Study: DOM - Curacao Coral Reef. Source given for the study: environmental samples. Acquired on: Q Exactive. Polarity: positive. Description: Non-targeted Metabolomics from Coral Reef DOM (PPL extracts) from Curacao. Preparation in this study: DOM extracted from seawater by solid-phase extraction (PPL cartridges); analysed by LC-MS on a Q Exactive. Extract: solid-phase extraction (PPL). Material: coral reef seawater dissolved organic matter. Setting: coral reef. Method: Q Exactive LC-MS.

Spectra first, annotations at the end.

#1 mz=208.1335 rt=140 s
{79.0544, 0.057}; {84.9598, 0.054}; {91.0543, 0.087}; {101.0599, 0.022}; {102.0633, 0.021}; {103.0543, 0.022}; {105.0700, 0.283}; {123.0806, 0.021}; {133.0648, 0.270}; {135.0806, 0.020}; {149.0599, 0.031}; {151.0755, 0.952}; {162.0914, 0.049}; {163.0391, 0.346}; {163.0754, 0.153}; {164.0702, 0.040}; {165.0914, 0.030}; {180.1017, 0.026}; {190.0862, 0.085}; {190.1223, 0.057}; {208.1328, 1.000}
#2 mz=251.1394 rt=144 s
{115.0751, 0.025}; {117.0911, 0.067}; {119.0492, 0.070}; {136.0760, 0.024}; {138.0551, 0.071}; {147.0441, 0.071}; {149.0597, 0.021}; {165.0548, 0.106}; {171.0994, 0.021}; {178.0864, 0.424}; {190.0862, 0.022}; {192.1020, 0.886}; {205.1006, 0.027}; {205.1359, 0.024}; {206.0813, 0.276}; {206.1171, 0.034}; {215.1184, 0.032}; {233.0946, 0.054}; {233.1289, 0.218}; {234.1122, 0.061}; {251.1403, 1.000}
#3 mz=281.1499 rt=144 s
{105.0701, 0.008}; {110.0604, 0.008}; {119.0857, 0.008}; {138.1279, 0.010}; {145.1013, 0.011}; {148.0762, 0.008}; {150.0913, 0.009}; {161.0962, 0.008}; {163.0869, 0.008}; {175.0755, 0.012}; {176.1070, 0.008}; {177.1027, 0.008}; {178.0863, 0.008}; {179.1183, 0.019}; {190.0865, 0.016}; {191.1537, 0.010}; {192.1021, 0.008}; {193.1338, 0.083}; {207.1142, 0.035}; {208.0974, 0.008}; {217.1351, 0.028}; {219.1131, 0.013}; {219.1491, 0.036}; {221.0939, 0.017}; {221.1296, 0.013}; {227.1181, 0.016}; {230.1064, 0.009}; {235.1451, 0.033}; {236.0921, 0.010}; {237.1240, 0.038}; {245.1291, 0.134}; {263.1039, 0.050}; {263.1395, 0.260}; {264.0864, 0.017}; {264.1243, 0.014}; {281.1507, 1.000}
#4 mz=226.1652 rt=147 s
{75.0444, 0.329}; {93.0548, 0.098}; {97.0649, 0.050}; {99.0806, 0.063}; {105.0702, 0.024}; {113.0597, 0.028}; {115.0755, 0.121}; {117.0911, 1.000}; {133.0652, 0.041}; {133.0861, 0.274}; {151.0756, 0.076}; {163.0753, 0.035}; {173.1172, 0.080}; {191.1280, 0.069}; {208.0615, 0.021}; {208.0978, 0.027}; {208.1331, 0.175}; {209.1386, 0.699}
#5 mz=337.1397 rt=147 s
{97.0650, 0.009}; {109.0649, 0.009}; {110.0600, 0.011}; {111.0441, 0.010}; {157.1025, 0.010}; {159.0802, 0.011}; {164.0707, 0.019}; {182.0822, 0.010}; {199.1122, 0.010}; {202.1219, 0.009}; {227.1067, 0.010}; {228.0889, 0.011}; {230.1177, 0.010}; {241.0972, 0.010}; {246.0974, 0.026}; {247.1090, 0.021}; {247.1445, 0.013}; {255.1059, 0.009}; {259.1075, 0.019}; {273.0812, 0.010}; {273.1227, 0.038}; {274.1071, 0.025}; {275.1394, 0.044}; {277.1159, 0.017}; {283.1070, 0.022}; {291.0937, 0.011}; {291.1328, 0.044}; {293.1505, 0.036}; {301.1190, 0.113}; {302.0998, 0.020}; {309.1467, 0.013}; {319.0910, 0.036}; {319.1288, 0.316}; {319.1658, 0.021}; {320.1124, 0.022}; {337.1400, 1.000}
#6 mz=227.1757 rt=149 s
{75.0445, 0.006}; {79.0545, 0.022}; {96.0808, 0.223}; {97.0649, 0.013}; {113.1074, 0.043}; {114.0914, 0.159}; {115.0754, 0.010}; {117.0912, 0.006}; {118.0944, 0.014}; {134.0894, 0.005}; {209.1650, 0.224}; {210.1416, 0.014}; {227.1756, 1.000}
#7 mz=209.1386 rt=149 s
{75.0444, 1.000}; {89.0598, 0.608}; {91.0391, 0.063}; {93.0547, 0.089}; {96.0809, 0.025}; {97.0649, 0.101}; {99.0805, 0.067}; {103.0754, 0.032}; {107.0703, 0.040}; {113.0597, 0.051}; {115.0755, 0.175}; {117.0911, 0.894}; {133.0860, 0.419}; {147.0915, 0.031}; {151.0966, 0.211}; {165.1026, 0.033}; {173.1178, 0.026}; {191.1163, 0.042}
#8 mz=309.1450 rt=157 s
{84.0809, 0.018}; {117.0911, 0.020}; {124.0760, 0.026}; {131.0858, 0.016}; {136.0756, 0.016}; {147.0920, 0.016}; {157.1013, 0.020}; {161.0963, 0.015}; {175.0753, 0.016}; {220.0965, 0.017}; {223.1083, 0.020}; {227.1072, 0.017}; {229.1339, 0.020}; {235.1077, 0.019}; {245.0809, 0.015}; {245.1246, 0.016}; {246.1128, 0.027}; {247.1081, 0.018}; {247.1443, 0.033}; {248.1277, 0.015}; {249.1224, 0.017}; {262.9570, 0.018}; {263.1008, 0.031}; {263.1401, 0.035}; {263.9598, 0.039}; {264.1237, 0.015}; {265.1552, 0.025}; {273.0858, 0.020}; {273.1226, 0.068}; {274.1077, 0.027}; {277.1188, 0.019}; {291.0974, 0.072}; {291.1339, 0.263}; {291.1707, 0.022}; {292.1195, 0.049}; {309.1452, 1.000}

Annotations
1 (208.1335): The ion is C12H18NO2+.
Annotated peaks: 79.0544 C6H7+ | 91.0543 C7H7+ | 105.0700 C8H9+ | 133.0648 C9H9O+ (loss of C3H9NO) | 151.0755 C9H11O2+ (loss of C3H7N) | 162.0914 C10H12NO+ (loss of C2H6O) | 163.0754 C10H11O2+ (loss of C2H7N) | 164.0702 C9H10NO2+ (loss of C3H8) | 190.1223 C12H16NO+ (loss of H2O) | 208.1328 C12H18NO2+ precursor
2 (251.1394): The ion is C13H19N2O3+.
Annotated peaks: 117.0911 C6H13O2+ | 119.0492 C8H7O+ | 138.0551 C7H8NO2+ | 147.0441 C9H7O2+ | 165.0548 C9H9O3+ (loss of C4H10N2) | 178.0864 C10H12NO2+ (loss of C3H7NO) | 192.1020 C11H14NO2+ (loss of C2H5NO) | 206.0813 C11H12NO3+ (loss of C2H7N) | 233.1289 C13H17N2O2+ (loss of H2O) | 234.1122 C13H16NO3+ (loss of NH3) | 251.1403 C13H19N2O3+ precursor
3 (281.1499): The ion is C14H21N2O4+.
Annotated peaks: 145.1013 C11H13+ | 175.0755 C11H11O2+ | 179.1183 C10H15N2O+ | 190.0865 C11H12NO2+ (loss of C3H9NO2) | 191.1537 C12H19N2+ (loss of C2H2O4) | 193.1338 C11H17N2O+ (loss of C3H4O3) | 219.1131 C12H15N2O2+ (loss of C2H6O2) | 219.1491 C13H19N2O+ (loss of CH2O3) | 221.1296 C12H17N2O2+ (loss of C2H4O2) | 227.1181 C14H15N2O+ (loss of 3 H2O) | 235.1451 C13H19N2O2+ (loss of CH2O2) | 237.1240 C12H17N2O3+ (loss of C2H4O) | 245.1291 C14H17N2O2+ (loss of 2 H2O) | 263.1395 C14H19N2O3+ (loss of H2O) | 264.1243 C14H18NO4+ (loss of NH3) | 281.1507 C14H21N2O4+ precursor
4 (226.1652): Likely formula C9H20O5 ([M+NH4]+, ion C9H24NO5+). Class: Glycerolipids.
Chance of each structure for C9H20O5 [M+NH4]+: 3-[2-(2-hydroxypropoxy)propoxy]propane-1,2-diol, CC(O)COC(C)COCC(O)CO 0.17 | CC(O)COCC(C)OCC(O)CO (in silico) 0.05 | something else 0.78
Annotated peaks: 75.0444 C3H7O2+ | 93.0548 C3H9O3+ | 97.0649 C6H9O+ | 99.0806 C6H11O+ | 115.0755 C6H11O2+ | 117.0911 C6H13O2+ | 133.0861 C6H13O3+ (loss of C3H11NO2) | 173.1172 C9H17O3+ (loss of 2 H2O + NH3) | 191.1280 C9H19O4+ (loss of H2O + NH3) | 209.1386 C9H21O5+ (loss of NH3)
5 (337.1397): Likely formula C16H20N2O6 ([M+H]+, ion C16H21N2O6+).
Annotated peaks: 164.0707 C9H10NO2+ | 246.0974 C10H16NO6+ (loss of C6H5N) | 247.1090 C13H15N2O3+ (loss of C3H6O3) | 247.1445 C14H19N2O2+ (loss of C2H2O4) | 259.1075 C14H15N2O3+ (loss of C2H6O3) | 273.1227 C15H17N2O3+ (loss of CH2O2 + H2O) | 274.1071 C15H16NO4+ (loss of CH5NO2) | 275.1394 C15H19N2O3+ (loss of CH2O3) | 283.1070 C16H15N2O3+ (loss of 3 H2O) | 293.1505 C15H21N2O4+ (loss of CO2) | 301.1190 C16H17N2O4+ (loss of 2 H2O) | 319.1288 C16H19N2O5+ (loss of H2O) | 320.1124 C16H18NO6+ (loss of NH3) | 337.1400 C16H21N2O6+ precursor
6 (227.1757): The ion is C12H23N2O2+.
Annotated peaks: 79.0545 C6H7+ | 96.0808 C6H10N+ | 97.0649 C6H9O+ | 113.1074 C6H13N2+ | 114.0914 C6H12NO+ | 115.0754 C6H11O2+ | 209.1650 C12H21N2O+ (loss of H2O) | 227.1756 C12H23N2O2+ precursor
7 (209.1386): Likely formula C9H20O5 ([M+H]+, ion C9H21O5+). Class: Glycerolipids.
Chance of each structure for C9H20O5 [M+H]+: 3-[2-(2-hydroxypropoxy)propoxy]propane-1,2-diol, CC(O)COC(C)COCC(O)CO 0.18 | CC(O)COCC(C)OCC(O)CO (in silico) 0.04 | CC(CO)OCC(C)OCC(O)CO (in silico) 0.03 | something else 0.75
Annotated peaks: 75.0444 C3H7O2+ | 89.0598 C4H9O2+ | 91.0391 C3H7O3+ | 93.0547 C3H9O3+ | 97.0649 C6H9O+ | 99.0805 C6H11O+ | 113.0597 C6H9O2+ (loss of C3H12O3) | 115.0755 C6H11O2+ (loss of C3H10O3) | 117.0911 C6H13O2+ (loss of C3H8O3) | 133.0860 C6H13O3+ (loss of C3H8O2) | 151.0966 C6H15O4+ (loss of C3H6O)
8 (309.1450): The ion is C15H21N2O5+.
Annotated peaks: 84.0809 C5H10N+ | 117.0911 C6H13O2+ | 124.0760 C7H10NO+ | 131.0858 C10H11+ | 136.0756 C8H10NO+ | 147.0920 C9H11N2+ | 157.1013 C12H13+ | 161.0963 C11H13O+ | 175.0753 C11H11O2+ | 220.0965 C12H14NO3+ (loss of C3H7NO2) | 223.1083 C11H15N2O3+ (loss of C4H6O2) | 229.1339 C14H17N2O+ (loss of CH4O4) | 235.1077 C12H15N2O3+ (loss of C3H6O2) | 245.0809 C14H13O4+ (loss of CH8N2O) | 246.1128 C14H16NO3+ (loss of CH5NO2) | 247.1081 C13H15N2O3+ (loss of C2H6O2) | 247.1443 C14H19N2O2+ (loss of CH2O3) | 248.1277 C14H18NO3+ (loss of CH3NO2) | 263.1401 C14H19N2O3+ (loss of CH2O2) | 264.1237 C14H18NO4+ (loss of CH3NO) | 265.1552 C14H21N2O3+ (loss of CO2) | 273.1226 C15H17N2O3+ (loss of 2 H2O) | 274.1077 C15H16NO4+ (loss of H2O + NH3) | 277.1188 C14H17N2O4+ (loss of CH4O) | 291.1339 C15H19N2O4+ (loss of H2O) | 309.1452 C15H21N2O5+ precursor
